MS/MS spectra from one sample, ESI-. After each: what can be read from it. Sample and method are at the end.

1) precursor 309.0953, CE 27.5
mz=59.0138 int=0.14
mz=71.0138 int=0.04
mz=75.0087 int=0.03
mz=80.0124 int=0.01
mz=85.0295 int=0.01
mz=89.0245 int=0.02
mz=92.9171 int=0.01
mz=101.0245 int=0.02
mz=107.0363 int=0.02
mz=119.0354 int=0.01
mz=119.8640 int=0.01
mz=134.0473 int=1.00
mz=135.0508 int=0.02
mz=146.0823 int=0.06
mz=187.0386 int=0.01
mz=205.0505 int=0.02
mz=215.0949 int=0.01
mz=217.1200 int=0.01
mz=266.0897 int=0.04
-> C11H13N6O5-; most likely C11H14N6O5 as [M-H]-. No structure assigned. Class: Purine nucleosides.
Peak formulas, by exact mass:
59.0138 = C2H3O2-
134.0473 = C5H4N5-
266.0897 = C10H12N5O4- (HNCO lost)

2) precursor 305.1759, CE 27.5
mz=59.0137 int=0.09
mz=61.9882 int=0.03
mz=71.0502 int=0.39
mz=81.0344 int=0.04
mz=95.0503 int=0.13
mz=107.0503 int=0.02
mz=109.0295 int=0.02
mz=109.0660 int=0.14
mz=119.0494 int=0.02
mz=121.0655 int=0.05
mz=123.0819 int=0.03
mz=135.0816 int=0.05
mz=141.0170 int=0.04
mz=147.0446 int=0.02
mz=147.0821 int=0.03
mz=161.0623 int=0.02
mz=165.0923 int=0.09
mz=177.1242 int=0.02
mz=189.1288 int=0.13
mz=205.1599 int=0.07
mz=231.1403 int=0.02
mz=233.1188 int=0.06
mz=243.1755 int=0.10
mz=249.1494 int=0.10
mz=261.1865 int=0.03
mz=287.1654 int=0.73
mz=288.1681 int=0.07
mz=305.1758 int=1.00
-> C18H25O4-; most likely C18H26O4 as [M-H]-. No structure assigned.
Peak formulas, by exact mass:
59.0137 = C2H3O2-
71.0502 = C4H7O-
81.0344 = C5H5O-
95.0503 = C6H7O-
109.0660 = C7H9O-
121.0655 = C8H9O-
135.0816 = C9H11O-
165.0923 = C10H13O2-
189.1288 = C13H17O-
205.1599 = C14H21O-
233.1188 = C14H17O3- (C4H8O lost)
243.1755 = C17H23O- (CH2O3 lost)
249.1494 = C15H21O3- (C3H4O lost)
287.1654 = C18H23O3- (H2O lost)
305.1758 = C18H25O4- precursor
Candidates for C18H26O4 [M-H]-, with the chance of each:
CCC(O)C=CC1C(=O)C=CC1CC=CCCCCC(=O)O 9%
CCC(=O)C=CC1=C(CCCCCCCC(=O)O)C(=O)CC1 (in silico) 5%
something else 86%

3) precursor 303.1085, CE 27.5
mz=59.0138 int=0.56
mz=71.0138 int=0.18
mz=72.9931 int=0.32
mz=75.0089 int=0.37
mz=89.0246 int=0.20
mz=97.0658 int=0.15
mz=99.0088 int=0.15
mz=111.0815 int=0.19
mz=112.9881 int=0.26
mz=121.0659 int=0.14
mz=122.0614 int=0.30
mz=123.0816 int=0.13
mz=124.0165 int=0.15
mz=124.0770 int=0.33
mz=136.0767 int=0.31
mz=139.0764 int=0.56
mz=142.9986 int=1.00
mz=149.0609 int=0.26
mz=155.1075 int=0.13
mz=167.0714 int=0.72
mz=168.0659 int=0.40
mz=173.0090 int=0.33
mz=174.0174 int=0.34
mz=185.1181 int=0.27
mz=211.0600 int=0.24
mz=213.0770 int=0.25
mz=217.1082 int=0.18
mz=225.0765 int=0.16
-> The ion is C13H19O8-.
Peak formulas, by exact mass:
59.0138 = C2H3O2-
71.0138 = C3H3O2-
72.9931 = C2HO3-
75.0089 = C2H3O3-
89.0246 = C3H5O3-
97.0658 = C6H9O-
99.0088 = C4H3O3-
111.0815 = C7H11O-
112.9881 = C4HO4-
121.0659 = C8H9O-
123.0816 = C8H11O-
124.0165 = C6H4O3-•
139.0764 = C8H11O2-
142.9986 = C5H3O5-
149.0609 = C9H9O2-
155.1075 = C9H15O2-
167.0714 = C9H11O3-
173.0090 = C6H5O6-
174.0174 = C6H6O6-•
185.1181 = C10H17O3-
213.0770 = C10H13O5- (C3H6O3 lost)
217.1082 = C10H17O5- (C3H2O3 lost)
225.0765 = C11H13O5- (C2H6O3 lost)

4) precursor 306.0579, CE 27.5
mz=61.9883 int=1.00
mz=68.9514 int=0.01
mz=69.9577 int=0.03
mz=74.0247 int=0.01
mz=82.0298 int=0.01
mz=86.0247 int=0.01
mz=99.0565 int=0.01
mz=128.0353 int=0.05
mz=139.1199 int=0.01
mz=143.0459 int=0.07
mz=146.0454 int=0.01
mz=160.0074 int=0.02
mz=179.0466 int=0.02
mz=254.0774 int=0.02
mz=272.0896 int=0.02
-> Level 4: C9H12N3O9-.
Peak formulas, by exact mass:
128.0353 = C5H6NO3-
143.0459 = C5H7N2O3-

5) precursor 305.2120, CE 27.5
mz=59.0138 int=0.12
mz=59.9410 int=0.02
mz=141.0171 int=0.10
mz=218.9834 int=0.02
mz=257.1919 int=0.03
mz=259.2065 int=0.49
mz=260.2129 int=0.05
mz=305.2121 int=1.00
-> The ion is C19H29O3-.
Peak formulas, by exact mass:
59.0138 = C2H3O2-
257.1919 = C18H25O- (CH4O2 lost)
259.2065 = C18H27O- (CH2O2 lost)
305.2121 = C19H29O3- precursor

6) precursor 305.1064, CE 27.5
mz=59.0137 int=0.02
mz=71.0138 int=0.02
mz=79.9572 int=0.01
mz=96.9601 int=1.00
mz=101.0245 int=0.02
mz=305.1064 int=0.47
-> C13H21O6S-; most likely C13H22O6S as [M-H]-. No structure assigned.
Peak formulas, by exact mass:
96.9601 = HO4S-
305.1064 = C13H21O6S- precursor

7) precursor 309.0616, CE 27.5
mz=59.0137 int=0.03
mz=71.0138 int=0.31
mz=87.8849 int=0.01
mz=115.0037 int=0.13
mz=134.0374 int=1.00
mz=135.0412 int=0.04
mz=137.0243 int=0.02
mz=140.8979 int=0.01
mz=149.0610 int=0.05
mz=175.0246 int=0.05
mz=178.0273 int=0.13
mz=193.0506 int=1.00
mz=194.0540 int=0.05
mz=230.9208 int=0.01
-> [M-H]- of C14H14O8. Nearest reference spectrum feruloyl malate, C(=O)(O)C(CC(=O)O)OC(=O)C=Cc1ccc(O)c(OC)c1; the fit is partial, so an isomer is as likely. (Phenylpropanoids and polyketides / Cinnamic acids and derivatives). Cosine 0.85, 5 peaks.
Peak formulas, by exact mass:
71.0138 = C3H3O2-
115.0037 = C4H3O4-
134.0374 = C8H6O2-•
149.0610 = C9H9O2-
178.0273 = C9H6O4-•
193.0506 = C10H9O4-

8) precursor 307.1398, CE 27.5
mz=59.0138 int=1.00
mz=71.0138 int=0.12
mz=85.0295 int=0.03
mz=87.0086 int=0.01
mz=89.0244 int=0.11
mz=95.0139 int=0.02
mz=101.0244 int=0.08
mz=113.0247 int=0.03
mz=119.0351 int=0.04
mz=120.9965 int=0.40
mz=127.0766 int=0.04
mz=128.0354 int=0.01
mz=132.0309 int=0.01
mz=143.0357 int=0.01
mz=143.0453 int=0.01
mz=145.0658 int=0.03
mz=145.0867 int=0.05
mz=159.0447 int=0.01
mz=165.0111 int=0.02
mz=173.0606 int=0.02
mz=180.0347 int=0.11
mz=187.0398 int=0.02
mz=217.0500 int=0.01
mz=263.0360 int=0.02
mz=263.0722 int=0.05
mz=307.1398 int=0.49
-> C13H23O8-; most likely C13H24O8 as [M-H]-. No structure assigned. Class: Fatty Acyls.
Peak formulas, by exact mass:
59.0138 = C2H3O2-
71.0138 = C3H3O2-
89.0244 = C3H5O3-
101.0244 = C4H5O3-
145.0867 = C7H13O3-
307.1398 = C13H23O8- precursor

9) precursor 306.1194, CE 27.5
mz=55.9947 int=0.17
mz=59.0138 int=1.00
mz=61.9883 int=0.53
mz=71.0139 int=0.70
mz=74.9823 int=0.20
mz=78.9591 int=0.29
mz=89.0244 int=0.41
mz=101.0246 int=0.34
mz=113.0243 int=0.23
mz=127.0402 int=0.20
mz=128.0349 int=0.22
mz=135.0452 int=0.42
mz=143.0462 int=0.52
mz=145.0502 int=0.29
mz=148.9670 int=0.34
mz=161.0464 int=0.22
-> The ion is C12H20NO8-.
Peak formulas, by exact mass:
59.0138 = C2H3O2-
71.0139 = C3H3O2-
89.0244 = C3H5O3-
101.0246 = C4H5O3-
113.0243 = C5H5O3-
127.0402 = C6H7O3-
128.0349 = C5H6NO3-
135.0452 = C8H7O2-
145.0502 = C6H9O4-
161.0464 = C6H9O5-

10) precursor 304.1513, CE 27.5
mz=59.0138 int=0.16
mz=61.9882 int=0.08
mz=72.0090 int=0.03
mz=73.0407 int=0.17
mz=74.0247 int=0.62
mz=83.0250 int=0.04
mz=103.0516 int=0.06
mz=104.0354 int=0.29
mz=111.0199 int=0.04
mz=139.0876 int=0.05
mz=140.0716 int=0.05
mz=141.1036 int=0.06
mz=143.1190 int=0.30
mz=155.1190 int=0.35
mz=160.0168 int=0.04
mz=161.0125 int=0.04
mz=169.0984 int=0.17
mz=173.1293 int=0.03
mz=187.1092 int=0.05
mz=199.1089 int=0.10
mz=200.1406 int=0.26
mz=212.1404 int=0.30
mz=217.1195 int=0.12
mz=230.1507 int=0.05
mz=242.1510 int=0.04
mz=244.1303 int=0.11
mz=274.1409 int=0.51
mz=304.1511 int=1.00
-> The ion is C12H22N3O6-. Class: Polypeptides.
Peak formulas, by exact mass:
59.0138 = C2H3O2-
72.0090 = C2H2NO2-
73.0407 = C2H5N2O-
74.0247 = C2H4NO2-
83.0250 = C3H3N2O-
103.0516 = C3H7N2O2-
104.0354 = C3H6NO3-
111.0199 = C4H3N2O2-
139.0876 = C7H11N2O-
140.0716 = C7H10NO2-
141.1036 = C7H13N2O-
143.1190 = C7H15N2O-
155.1190 = C8H15N2O-
169.0984 = C8H13N2O2-
173.1293 = C8H17N2O2-
187.1092 = C8H15N2O3-
199.1089 = C9H15N2O3-
200.1406 = C9H18N3O2-
212.1404 = C10H18N3O2- (C2H4O4 lost)
217.1195 = C9H17N2O4- (C3H5NO2 lost)
230.1507 = C10H20N3O3- (C2H2O3 lost)
242.1510 = C11H20N3O3- (CH2O3 lost)
244.1303 = C10H18N3O4- (C2H4O2 lost)
274.1409 = C11H20N3O5- (CH2O lost)
304.1511 = C12H22N3O6- precursor

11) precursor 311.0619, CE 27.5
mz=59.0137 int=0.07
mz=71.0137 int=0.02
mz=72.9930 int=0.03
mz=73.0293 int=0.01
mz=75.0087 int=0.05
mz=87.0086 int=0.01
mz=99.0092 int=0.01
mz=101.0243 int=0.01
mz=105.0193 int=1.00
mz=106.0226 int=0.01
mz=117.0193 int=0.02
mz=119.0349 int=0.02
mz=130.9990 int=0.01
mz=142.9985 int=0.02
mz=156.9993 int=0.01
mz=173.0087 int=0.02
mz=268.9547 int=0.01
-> The ion is C10H15O11-.
Peak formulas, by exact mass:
59.0137 = C2H3O2-
75.0087 = C2H3O3-
105.0193 = C3H5O4-

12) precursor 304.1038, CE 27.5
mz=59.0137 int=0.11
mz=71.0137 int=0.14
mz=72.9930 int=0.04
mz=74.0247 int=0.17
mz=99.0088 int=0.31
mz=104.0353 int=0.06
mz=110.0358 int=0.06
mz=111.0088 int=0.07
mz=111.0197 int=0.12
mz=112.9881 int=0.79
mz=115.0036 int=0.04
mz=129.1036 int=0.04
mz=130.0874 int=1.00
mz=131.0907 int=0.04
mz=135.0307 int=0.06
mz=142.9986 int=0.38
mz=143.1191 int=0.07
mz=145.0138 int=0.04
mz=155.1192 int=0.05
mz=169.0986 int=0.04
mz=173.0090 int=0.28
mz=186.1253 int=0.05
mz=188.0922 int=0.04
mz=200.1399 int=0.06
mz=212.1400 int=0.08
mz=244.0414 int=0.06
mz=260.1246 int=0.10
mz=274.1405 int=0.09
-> The ion is C12H18NO8-. Class: Carboxylic acids and derivatives.
Peak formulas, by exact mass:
59.0137 = C2H3O2-
71.0137 = C3H3O2-
74.0247 = C2H4NO2-
99.0088 = C4H3O3-
104.0353 = C3H6NO3-
111.0088 = C5H3O3-
112.9881 = C4HO4-
130.0874 = C6H12NO2-
135.0307 = C4H7O5-
142.9986 = C5H3O5-
145.0138 = C5H5O5-
173.0090 = C6H5O6-

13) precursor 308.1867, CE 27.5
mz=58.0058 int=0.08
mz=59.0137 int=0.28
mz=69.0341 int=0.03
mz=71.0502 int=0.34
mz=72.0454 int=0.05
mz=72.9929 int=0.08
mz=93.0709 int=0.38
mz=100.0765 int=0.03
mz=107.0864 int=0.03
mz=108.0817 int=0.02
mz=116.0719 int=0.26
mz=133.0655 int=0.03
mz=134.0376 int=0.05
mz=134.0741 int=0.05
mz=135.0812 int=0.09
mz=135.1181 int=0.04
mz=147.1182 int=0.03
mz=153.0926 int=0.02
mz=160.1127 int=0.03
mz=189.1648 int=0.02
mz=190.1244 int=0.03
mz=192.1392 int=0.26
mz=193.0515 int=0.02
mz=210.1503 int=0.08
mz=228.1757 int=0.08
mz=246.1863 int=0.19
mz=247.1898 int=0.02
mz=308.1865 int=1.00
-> C17H26NO4-; most likely C17H27NO4 as [M-H]-. No structure assigned.
Peak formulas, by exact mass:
59.0137 = C2H3O2-
69.0341 = C4H5O-
71.0502 = C4H7O-
72.0454 = C3H6NO-
72.9929 = C2HO3-
93.0709 = C7H9-
100.0765 = C5H10NO-
107.0864 = C8H11-
108.0817 = C7H10N-
116.0719 = C5H10NO2-
133.0655 = C9H9O-
134.0376 = C8H6O2-•
134.0741 = C9H10O-•
135.0812 = C9H11O-
135.1181 = C10H15-
147.1182 = C11H15-
153.0926 = C9H13O2-
160.1127 = C11H14N-
189.1648 = C14H21-
190.1244 = C12H16NO-
192.1392 = C12H18NO-
193.0515 = C10H9O4-
210.1503 = C12H20NO2- (C5H6O2 lost)
228.1757 = C16H22N- (CH4O4 lost)
246.1863 = C16H24NO- (CH2O3 lost)
308.1865 = C17H26NO4- precursor

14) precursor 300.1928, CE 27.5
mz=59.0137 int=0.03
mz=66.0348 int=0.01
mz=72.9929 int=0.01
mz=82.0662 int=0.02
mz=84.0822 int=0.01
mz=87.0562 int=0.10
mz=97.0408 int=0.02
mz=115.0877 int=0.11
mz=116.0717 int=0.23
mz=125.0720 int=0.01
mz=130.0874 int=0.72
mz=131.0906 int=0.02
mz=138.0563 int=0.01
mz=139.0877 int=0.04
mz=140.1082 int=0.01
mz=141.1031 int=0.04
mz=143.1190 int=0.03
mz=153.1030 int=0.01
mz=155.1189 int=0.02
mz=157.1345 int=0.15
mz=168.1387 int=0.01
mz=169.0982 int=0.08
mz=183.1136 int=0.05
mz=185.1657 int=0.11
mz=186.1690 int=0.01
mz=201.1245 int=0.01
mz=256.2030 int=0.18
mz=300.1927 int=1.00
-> C14H26N3O4-; most likely C14H27N3O4 as [M-H]-. No structure assigned.
Peak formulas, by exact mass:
59.0137 = C2H3O2-
87.0562 = C3H7N2O-
115.0877 = C5H11N2O-
116.0717 = C5H10NO2-
130.0874 = C6H12NO2-
139.0877 = C7H11N2O-
141.1031 = C7H13N2O-
157.1345 = C8H17N2O-
169.0982 = C8H13N2O2-
183.1136 = C9H15N2O2-
185.1657 = C10H21N2O-
256.2030 = C13H26N3O2- (CO2 lost)
300.1927 = C14H26N3O4- precursor
Candidates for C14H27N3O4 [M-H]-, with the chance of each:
Ala-Val-Leu, CC(C)CC(NC(=O)C(NC(=O)C(C)N)C(C)C)C(=O)O 23%
Ala-Val-Ile, CCC(C)C(NC(=O)C(NC(=O)C(C)N)C(C)C)C(=O)O 17%
something else 60%

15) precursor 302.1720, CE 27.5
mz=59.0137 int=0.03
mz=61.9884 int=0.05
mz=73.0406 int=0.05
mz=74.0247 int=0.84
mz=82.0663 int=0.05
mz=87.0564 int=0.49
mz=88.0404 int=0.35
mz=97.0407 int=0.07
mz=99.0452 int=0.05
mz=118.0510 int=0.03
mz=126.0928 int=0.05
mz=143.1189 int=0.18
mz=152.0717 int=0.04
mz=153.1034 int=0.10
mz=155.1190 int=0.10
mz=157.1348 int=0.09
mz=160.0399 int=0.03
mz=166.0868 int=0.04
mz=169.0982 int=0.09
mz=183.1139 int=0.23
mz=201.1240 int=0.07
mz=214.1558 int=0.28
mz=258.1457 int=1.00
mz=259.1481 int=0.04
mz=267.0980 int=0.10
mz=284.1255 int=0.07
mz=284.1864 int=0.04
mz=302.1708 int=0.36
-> C13H24N3O5-; most likely C13H25N3O5 as [M-H]-. No structure assigned.
Peak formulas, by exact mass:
73.0406 = C2H5N2O-
74.0247 = C2H4NO2-
82.0663 = C5H8N-
87.0564 = C3H7N2O-
88.0404 = C3H6NO2-
97.0407 = C4H5N2O-
99.0452 = C5H7O2-
126.0928 = C7H12NO-
143.1189 = C7H15N2O-
152.0717 = C8H10NO2-
153.1034 = C8H13N2O-
155.1190 = C8H15N2O-
157.1348 = C8H17N2O-
169.0982 = C8H13N2O2-
183.1139 = C9H15N2O2-
201.1240 = C9H17N2O3-
214.1558 = C10H20N3O2- (C3H4O3 lost)
258.1457 = C11H20N3O4- (C2H4O lost)
302.1708 = C13H24N3O5- precursor
Candidates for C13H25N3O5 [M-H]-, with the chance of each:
Ala-Ile-Thr, CCC(C)C(NC(=O)C(C)N)C(=O)NC(C(=O)O)C(C)O 6%
Ala-Leu-Thr, CC(C)CC(NC(=O)C(C)N)C(=O)NC(C(=O)O)C(C)O 4%
something else 90%

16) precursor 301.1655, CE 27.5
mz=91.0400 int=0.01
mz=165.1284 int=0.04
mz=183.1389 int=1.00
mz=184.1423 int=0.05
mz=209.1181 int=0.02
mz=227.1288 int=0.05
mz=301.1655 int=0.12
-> C15H25O6-; most likely C15H26O6 as [M-H]-. No structure assigned.
Peak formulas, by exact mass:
183.1389 = C11H19O2-
227.1288 = C12H19O4- (C3H6O2 lost)
301.1655 = C15H25O6- precursor

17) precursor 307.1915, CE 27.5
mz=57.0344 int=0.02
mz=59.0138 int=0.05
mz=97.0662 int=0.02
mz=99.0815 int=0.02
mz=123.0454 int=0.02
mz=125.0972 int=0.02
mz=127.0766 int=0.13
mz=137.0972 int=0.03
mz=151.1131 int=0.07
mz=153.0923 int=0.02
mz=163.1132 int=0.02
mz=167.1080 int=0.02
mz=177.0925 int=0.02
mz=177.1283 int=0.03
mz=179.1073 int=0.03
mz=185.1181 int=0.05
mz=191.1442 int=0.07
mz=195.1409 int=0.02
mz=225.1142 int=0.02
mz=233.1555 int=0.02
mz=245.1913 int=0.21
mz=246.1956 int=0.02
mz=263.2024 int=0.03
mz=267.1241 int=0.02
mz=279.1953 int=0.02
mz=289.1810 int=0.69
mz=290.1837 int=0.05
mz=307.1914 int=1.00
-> The ion is C18H27O4-.
Peak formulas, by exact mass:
59.0138 = C2H3O2-
127.0766 = C7H11O2-
137.0972 = C9H13O-
151.1131 = C10H15O-
179.1073 = C11H15O2-
185.1181 = C10H17O3-
191.1442 = C13H19O-
245.1913 = C17H25O- (CH2O3 lost)
263.2024 = C17H27O2- (CO2 lost)
289.1810 = C18H25O3- (H2O lost)
307.1914 = C18H27O4- precursor

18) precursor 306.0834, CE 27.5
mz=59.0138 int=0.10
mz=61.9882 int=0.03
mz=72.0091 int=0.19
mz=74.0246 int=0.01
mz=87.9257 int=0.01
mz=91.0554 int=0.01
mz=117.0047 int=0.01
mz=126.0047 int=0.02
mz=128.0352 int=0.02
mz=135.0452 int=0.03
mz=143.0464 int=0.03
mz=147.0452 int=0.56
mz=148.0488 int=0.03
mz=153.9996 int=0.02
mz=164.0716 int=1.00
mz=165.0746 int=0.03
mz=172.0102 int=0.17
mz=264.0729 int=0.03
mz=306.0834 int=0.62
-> Best formula C11H17NO9 as [M-H]-; not identified further.
Peak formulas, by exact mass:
59.0138 = C2H3O2-
72.0091 = C2H2NO2-
147.0452 = C9H7O2-
164.0716 = C9H10NO2-
172.0102 = C2H6NO8-
306.0834 = C11H16NO9- precursor

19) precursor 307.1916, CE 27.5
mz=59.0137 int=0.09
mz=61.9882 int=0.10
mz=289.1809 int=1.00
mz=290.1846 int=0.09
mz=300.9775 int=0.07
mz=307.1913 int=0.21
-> The ion is C18H27O4-.
Peak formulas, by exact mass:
59.0137 = C2H3O2-
289.1809 = C18H25O3- (H2O lost)
307.1913 = C18H27O4- precursor

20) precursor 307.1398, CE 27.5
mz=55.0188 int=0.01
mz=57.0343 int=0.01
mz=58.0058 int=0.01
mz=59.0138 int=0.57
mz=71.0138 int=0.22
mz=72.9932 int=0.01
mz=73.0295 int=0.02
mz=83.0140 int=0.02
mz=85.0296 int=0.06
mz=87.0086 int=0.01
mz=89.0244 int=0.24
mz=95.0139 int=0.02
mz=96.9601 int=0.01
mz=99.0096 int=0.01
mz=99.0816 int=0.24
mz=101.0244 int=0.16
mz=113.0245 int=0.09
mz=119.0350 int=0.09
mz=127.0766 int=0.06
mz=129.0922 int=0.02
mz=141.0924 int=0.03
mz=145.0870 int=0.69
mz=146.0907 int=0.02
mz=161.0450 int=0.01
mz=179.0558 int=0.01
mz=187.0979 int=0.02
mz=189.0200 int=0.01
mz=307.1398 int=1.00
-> The ion is C13H23O8-. Class: Fatty Acyls.
Peak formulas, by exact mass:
59.0138 = C2H3O2-
71.0138 = C3H3O2-
85.0296 = C4H5O2-
89.0244 = C3H5O3-
99.0816 = C6H11O-
101.0244 = C4H5O3-
113.0245 = C5H5O3-
119.0350 = C4H7O4-
127.0766 = C7H11O2-
141.0924 = C8H13O2-
145.0870 = C7H13O3-
307.1398 = C13H23O8- precursor

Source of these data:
Source given for the study: Pinellia ternata
MS platform: Q Exactive
Dataset: Reference metabolome of Pinellia ternata, several tissues, redundant spectra removed
